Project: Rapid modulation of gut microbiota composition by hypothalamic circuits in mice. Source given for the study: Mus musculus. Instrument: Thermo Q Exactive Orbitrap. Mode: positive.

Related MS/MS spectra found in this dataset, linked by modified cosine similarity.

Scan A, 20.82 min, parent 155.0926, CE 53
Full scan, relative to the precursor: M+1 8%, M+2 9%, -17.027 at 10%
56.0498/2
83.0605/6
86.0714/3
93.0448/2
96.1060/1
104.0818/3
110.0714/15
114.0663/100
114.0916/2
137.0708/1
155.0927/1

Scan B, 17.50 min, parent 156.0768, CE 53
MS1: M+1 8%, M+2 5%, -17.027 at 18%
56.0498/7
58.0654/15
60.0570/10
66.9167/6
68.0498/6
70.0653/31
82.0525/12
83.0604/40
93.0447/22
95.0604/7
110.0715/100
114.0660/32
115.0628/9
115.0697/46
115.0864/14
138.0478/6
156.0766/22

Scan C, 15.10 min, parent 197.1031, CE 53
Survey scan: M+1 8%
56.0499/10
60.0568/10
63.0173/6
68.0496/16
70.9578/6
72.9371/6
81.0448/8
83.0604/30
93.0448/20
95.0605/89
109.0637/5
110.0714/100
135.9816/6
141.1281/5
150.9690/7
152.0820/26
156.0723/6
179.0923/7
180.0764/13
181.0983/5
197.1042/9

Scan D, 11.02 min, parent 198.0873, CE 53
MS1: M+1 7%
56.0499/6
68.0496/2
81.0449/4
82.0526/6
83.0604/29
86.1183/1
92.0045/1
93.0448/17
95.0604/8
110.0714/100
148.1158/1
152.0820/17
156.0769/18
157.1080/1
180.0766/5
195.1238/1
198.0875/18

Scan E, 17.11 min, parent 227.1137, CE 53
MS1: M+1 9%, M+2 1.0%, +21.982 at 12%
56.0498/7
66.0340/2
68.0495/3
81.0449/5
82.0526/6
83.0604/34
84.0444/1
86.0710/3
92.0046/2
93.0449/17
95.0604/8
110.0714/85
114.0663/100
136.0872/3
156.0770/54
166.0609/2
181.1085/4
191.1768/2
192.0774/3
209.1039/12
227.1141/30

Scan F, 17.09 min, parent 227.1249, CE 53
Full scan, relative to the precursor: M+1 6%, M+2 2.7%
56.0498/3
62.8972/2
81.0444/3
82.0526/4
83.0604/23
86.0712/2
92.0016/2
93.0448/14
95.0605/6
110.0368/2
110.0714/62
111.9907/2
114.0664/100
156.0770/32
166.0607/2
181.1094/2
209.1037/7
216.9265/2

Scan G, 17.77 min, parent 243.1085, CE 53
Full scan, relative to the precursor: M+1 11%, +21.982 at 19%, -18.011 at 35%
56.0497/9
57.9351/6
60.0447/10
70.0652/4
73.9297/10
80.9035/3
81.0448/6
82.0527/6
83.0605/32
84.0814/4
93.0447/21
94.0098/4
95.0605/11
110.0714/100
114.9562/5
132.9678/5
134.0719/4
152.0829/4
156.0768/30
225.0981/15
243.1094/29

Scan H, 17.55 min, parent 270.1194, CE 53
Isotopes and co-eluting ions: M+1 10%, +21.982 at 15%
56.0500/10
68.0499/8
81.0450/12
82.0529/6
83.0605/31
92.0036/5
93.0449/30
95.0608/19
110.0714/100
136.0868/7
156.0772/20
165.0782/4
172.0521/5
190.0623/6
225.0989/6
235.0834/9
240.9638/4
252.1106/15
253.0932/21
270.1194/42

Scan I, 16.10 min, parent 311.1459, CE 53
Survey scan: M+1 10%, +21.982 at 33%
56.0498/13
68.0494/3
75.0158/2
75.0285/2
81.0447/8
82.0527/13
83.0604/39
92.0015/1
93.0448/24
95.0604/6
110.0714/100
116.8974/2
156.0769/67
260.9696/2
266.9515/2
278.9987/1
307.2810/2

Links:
D to I: +113.0586, +C4H7N3O
D to G: +45.0212, +CH3NO
D to H: +72.0322, +C2H4N2O
C to D: +0.9841, +O -HN
D to E: +29.0264, +CH3N
B to D: +42.0105, +C2H2O
F to I: +84.0210, +C4H4O2
A to E: +72.0210, +C3H4O2

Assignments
D: N-Acetylhistidine, C8H11N3O3, [M+H]+, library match (level 2). SMILES CC(=O)NC(Cc1cnc[nH]1)C(=O)O
I: Composition C12H19N6O4+; not identified further. Class: Carboxylic acids and derivatives.
G: Composition C9H15N4O4+; not identified further. Class: Carboxylic acids and derivatives.
H: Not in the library, but it fragments like N-Acetyl-L-carnosine (CC(=O)NCCC(=O)NC(Cc1cnc[nH]1)C(=O)O) offset by +0.9952 = +N -CH. (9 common, 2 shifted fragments) Ion C10H16N5O4+, neutral C10H15N5O4. Treat the relationship as a lead only.
C: Ion C8H13N4O2+, likely [M+H]+ of C8H12N4O2; structure open. Class: Carboxylic acids and derivatives.
E: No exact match. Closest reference: N-Acetyl-L-carnosine, CC(=O)NCCC(=O)NC(Cc1cnc[nH]1)C(=O)O ([M+H]+ 269.1244), shifted by -42.0106 (-C2H2O). 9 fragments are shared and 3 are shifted. Formula C9H14N4O3, [M+H]+. The scaffold is a hypothesis.
B: Fragment formulas: 114.0660 C4H8N3O+, 110.0715 C5H8N3+, 93.0447 C5H5N2+, 83.0604 C4H7N2+, 70.0653 C4H8N+, 58.0654 C3H8N+. Composition C6H10N3O2+; not identified further. Class: Carboxylic acids and derivatives. May be an in-source fragment. May be an in-source fragment of H.
F: Fragments: 156.0770 C6H10N3O2+, 114.0664 C4H8N3O+, 110.0714 C5H8N3+, 83.0604 C4H7N2+. Composition C8H15N6O2+; not identified further.
A: Composition C6H11N4O+; not identified further. Class: Carboxylic acids and derivatives.
